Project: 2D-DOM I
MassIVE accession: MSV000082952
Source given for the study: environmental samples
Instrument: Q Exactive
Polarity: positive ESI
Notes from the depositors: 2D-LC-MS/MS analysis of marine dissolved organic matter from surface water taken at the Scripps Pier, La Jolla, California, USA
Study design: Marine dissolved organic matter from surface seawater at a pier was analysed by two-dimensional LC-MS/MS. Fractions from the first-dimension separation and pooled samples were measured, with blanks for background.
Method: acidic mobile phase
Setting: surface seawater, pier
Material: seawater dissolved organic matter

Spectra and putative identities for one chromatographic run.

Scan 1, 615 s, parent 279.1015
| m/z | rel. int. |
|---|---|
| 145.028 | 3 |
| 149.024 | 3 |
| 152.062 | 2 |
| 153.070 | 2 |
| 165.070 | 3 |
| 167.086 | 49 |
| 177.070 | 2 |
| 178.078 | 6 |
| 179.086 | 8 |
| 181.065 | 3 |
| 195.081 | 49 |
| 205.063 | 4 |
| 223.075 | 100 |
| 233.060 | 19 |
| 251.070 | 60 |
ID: The ion is C18H15O3+. Confidence 1.00.
Assigned peaks: 251.070 C16H11O3+ (C2H4 lost); 233.060 C16H9O2+ (C2H6O lost); 223.075 C15H11O2+ (C3H4O lost); 195.081 C14H11O+ (C4H4O2 lost); 179.086 C14H11+; 167.086 C13H11+

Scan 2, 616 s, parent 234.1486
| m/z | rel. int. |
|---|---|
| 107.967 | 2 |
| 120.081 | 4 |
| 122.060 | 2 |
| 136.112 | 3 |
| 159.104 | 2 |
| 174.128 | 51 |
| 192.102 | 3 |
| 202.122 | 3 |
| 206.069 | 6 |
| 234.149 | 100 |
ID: The ion is C14H20NO2+. Confidence 0.99.
Assigned peaks: 234.149 precursor; 202.122 C13H16NO+ (CH4O lost); 192.102 C11H14NO2+ (C3H6 lost); 174.128 C12H16N+ (C2H4O2 lost); 136.112 C9H14N+ (C5H6O2 lost); 120.081 C8H10N+

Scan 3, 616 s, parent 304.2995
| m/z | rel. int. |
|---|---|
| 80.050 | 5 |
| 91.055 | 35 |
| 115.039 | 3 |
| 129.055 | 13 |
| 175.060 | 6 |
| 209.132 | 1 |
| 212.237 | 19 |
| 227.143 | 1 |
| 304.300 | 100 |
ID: The ion is C21H38N+. Likely class: Benzene and substituted derivatives. Confidence 0.99.
Assigned peaks: 304.300 precursor; 212.237 C14H30N+ (C7H8 lost); 91.055 C7H7+; 80.050 C5H6N+

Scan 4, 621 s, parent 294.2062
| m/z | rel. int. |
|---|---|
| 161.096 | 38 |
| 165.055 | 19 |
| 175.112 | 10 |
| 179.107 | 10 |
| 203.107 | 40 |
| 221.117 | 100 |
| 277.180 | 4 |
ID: The ion is C17H28NO3+. Likely class: Benzene and substituted derivatives. Confidence 1.00.
Assigned peaks: 221.117 C13H17O3+ (C4H11N lost); 179.107 C11H15O2+; 175.112 C12H15O+; 165.055 C9H9O3+; 161.096 C11H13O+

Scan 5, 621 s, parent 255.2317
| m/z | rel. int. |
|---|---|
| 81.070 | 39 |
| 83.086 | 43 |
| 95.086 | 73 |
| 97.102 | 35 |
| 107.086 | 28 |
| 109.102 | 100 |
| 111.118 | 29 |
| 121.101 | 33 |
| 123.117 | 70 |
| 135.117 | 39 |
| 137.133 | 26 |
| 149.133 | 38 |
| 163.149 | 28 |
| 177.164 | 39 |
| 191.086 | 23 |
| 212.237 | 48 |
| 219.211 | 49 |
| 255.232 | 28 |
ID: The ion is C16H31O2+. Confidence 1.00.
Assigned peaks: 255.232 precursor; 219.211 C16H27+ (2 H2O lost); 177.164 C13H21+ (C3H10O2 lost); 137.133 C10H17+; 135.117 C10H15+; 123.117 C9H15+; 121.101 C9H13+; 111.118 C8H15+; 109.102 C8H13+; 107.086 C8H11+; 97.102 C7H13+; 95.086 C7H11+; 83.086 C6H11+; 81.070 C6H9+

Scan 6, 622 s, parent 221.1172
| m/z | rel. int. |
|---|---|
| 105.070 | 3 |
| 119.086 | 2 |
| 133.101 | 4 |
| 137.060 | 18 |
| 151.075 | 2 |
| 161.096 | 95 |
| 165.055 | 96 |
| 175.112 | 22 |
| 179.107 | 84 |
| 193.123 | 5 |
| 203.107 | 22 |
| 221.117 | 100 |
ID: The ion is C13H17O3+. Confidence 1.00.
Assigned peaks: 221.117 precursor; 203.107 C13H15O2+ (H2O lost); 193.123 C12H17O2+ (CO lost); 179.107 C11H15O2+ (C2H2O lost); 175.112 C12H15O+ (CH2O2 lost); 165.055 C9H9O3+ (C4H8 lost); 161.096 C11H13O+ (C2H4O2 lost); 137.060 C8H9O2+ (C5H8O lost); 133.101 C10H13+ (C3H4O3 lost)

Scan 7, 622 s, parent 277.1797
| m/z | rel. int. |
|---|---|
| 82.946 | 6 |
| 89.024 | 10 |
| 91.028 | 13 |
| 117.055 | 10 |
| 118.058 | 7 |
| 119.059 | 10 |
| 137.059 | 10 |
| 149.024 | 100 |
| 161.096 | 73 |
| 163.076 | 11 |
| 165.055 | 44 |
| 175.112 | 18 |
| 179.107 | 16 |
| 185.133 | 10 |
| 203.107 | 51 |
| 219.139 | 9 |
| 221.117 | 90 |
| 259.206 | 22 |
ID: The ion is C17H25O3+. Confidence 1.00.
Assigned peaks: 221.117 C13H17O3+ (C4H8 lost); 219.139 C14H19O2+ (C3H6O lost); 203.107 C13H15O2+ (C4H10O lost); 185.133 C14H17+ (C3H8O3 lost); 179.107 C11H15O2+ (C6H10O lost); 175.112 C12H15O+; 165.055 C9H9O3+; 163.076 C10H11O2+; 161.096 C11H13O+; 149.024 C8H5O3+; 137.059 C8H9O2+; 117.055 C5H9O3+; 89.024 C3H5O3+

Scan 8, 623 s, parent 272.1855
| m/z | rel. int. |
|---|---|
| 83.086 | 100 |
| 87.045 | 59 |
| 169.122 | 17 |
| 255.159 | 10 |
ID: The ion is C14H26NO4+. Confidence 1.00.
Assigned peaks: 255.159 C14H23O4+ (NH3 lost); 169.122 C10H17O2+; 87.045 C4H7O2+; 83.086 C6H11+

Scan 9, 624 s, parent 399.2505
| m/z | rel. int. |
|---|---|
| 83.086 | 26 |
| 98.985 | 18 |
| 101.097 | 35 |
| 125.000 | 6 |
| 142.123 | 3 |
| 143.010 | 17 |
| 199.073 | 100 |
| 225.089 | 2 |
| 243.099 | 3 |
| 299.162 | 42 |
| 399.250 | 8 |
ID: C18H39O7P, seen as [M+H]+. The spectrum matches Tri(butoxyethyl)phosphate, C(C)CCOCCOP(=O)(OCCOCCCC)OCCOCCCC (MSI level 2). Belongs to Organic phosphoric acids and derivatives.
Assigned peaks: 399.250 precursor; 299.162 C12H28O6P+ from *OP(=O)(OCCOCCCC)OCCOCCCC; 243.099 C8H20O6P+; 225.089 C8H18O5P+; 199.073 C6H16O5P+; 143.010 C2H8O5P+; 125.000 C2H6O4P+; 101.097 C6H13O+ from *CCOCCCC; 98.985 H4O4P+; 83.086 C6H11+

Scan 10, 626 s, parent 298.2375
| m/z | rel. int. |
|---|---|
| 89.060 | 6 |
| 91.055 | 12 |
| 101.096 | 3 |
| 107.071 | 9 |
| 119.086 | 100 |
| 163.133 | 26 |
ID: C17H32NO3+; most likely C17H28O3 as [M+NH4]+. No structure assigned. Likely class: Benzene and substituted derivatives. Confidence 0.94.
Assigned peaks: 163.133 C8H19O3+; 119.086 C9H11+; 107.071 C4H11O3+; 91.055 C7H7+
Structure candidates for C17H28O3 [M+NH4]+, most likely first: 0.14 CCCCOCCOCCOC(C)(C)c1ccccc1 (in silico); 0.86 something else

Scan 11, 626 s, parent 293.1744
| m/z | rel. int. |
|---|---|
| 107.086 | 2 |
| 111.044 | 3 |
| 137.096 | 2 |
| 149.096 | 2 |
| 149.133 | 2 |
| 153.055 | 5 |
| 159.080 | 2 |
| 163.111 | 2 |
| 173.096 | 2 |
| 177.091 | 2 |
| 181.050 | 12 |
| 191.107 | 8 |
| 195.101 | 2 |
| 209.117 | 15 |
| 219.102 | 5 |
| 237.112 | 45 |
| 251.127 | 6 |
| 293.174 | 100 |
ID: C17H25O4+; most likely C17H24O4 as [M+H]+. No structure assigned. Confidence 0.80.
Assigned peaks: 293.174 precursor; 251.127 C14H19O4+ (C3H6 lost); 237.112 C13H17O4+ (C4H8 lost); 219.102 C13H15O3+ (C4H10O lost); 209.117 C12H17O3+ (C5H8O lost); 195.101 C11H15O3+ (C6H10O lost); 191.107 C12H15O2+; 181.050 C9H9O4+; 177.091 C11H13O2+; 173.096 C12H13O+; 163.111 C11H15O+; 159.080 C11H11O+; 153.055 C8H9O3+; 149.133 C11H17+; 149.096 C10H13O+; 137.096 C9H13O+; 111.044 C6H7O2+; 107.086 C8H11+

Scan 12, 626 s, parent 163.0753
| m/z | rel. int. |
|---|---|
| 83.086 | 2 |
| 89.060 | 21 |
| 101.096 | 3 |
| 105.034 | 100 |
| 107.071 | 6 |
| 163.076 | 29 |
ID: The ion is C10H11O2+. Confidence 1.00.
Assigned peaks: 163.076 precursor; 105.034 C7H5O+ (C3H6O lost)

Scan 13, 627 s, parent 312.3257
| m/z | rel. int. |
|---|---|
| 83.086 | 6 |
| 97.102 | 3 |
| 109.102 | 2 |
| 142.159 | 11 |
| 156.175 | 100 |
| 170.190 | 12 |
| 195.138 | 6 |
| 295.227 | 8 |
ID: The ion is C20H42NO+. Confidence 0.99.
Assigned peaks: 170.190 C11H24N+; 156.175 C10H22N+; 142.159 C9H20N+; 83.086 C6H11+

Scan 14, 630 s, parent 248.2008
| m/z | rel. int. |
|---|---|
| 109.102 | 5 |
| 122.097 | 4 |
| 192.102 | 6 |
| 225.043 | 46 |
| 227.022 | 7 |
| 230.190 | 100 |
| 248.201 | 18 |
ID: C16H26NO+; most likely C16H25NO as [M+H]+. No structure assigned. Confidence 0.98.
Assigned peaks: 248.201 precursor; 230.190 C16H24N+ (H2O lost); 122.097 C8H12N+; 109.102 C8H13+

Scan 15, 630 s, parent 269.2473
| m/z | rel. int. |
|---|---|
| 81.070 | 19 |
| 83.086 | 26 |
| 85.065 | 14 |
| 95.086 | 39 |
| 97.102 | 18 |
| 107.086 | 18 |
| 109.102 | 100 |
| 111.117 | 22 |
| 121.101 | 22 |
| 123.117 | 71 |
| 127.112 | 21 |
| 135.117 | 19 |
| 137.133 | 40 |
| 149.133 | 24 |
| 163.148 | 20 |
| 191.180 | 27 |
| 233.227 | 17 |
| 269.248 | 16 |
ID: C17H33O2+; most likely C17H32O2 as [M+H]+. No structure assigned. Confidence 0.83.
Assigned peaks: 269.248 precursor; 233.227 C17H29+ (2 H2O lost); 191.180 C14H23+ (C3H10O2 lost); 137.133 C10H17+; 135.117 C10H15+; 127.112 C8H15O+; 123.117 C9H15+; 121.101 C9H13+; 111.117 C8H15+; 109.102 C8H13+; 107.086 C8H11+; 97.102 C7H13+; 95.086 C7H11+; 85.065 C5H9O+; 83.086 C6H11+; 81.070 C6H9+

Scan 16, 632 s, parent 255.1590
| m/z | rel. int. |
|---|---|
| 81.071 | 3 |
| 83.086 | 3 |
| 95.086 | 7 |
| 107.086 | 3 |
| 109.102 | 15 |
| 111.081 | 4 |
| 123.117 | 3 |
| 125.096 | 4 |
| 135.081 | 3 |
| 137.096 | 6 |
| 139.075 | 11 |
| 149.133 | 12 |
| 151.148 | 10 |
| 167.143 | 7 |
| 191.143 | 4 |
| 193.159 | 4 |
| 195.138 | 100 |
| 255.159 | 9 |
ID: C14H23O4+; most likely C14H22O4 as [M+H]+. No structure assigned. Confidence 0.91.
Assigned peaks: 255.159 precursor; 195.138 C12H19O2+ (C2H4O2 lost); 193.159 C13H21O+ (CH2O3 lost); 167.143 C11H19O+ (C3H4O3 lost); 151.148 C11H19+; 149.133 C11H17+; 139.075 C8H11O2+; 137.096 C9H13O+; 125.096 C8H13O+; 109.102 C8H13+; 95.086 C7H11+

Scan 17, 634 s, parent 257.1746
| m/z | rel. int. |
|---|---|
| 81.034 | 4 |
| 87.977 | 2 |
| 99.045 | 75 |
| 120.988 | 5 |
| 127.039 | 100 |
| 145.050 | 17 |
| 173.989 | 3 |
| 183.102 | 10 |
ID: C14H25O4+; most likely C14H24O4 as [M+H]+. No structure assigned. Confidence 0.98.
Assigned peaks: 183.102 C10H15O3+ (C4H10O lost); 145.050 C6H9O4+; 127.039 C6H7O3+; 99.045 C5H7O2+

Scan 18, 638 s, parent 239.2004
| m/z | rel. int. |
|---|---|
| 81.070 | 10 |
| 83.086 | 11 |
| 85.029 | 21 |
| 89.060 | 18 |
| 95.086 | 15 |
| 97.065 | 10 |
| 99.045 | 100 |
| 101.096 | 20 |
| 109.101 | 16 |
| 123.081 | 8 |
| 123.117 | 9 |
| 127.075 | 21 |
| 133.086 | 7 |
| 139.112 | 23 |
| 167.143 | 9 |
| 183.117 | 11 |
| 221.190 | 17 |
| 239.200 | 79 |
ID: The ion is C15H27O2+. Confidence 1.00.
Assigned peaks: 239.200 precursor; 221.190 C15H25O+ (H2O lost); 167.143 C11H19O+ (C4H8O lost); 139.112 C9H15O+; 127.075 C7H11O2+; 123.117 C9H15+; 123.081 C8H11O+; 109.101 C8H13+; 101.096 C6H13O+; 99.045 C5H7O2+; 97.065 C6H9O+; 95.086 C7H11+; 85.029 C4H5O2+; 83.086 C6H11+; 81.070 C6H9+

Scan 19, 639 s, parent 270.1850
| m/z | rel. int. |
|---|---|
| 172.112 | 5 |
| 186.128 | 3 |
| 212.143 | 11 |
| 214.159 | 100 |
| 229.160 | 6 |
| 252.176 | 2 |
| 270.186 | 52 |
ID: C18H24NO+; most likely C18H23NO as [M+H]+. No structure assigned. Likely class: Indoles and derivatives. Confidence 0.87.
Assigned peaks: 270.186 precursor; 229.160 C16H21O+ (C2H3N lost); 214.159 C15H20N+ (C3H4O lost); 212.143 C15H18N+ (C3H6O lost); 172.112 C12H14N+ (C6H10O lost)

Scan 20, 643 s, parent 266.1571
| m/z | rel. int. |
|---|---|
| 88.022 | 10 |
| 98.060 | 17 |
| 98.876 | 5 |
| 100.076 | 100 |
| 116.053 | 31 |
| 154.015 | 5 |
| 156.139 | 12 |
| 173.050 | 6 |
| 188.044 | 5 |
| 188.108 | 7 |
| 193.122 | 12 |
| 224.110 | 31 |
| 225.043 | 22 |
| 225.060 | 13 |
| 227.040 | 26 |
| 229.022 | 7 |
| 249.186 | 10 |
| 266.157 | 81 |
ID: The ion is C15H24NOS+. Confidence 0.92.
Assigned peaks: 266.157 precursor; 224.110 C12H18NOS+ (C3H6 lost); 188.108 C12H14NO+ (C3H10S lost); 156.139 C9H18NO+; 116.053 C5H10NS+; 100.076 C5H10NO+; 98.060 C5H8NO+; 88.022 C3H6NS+
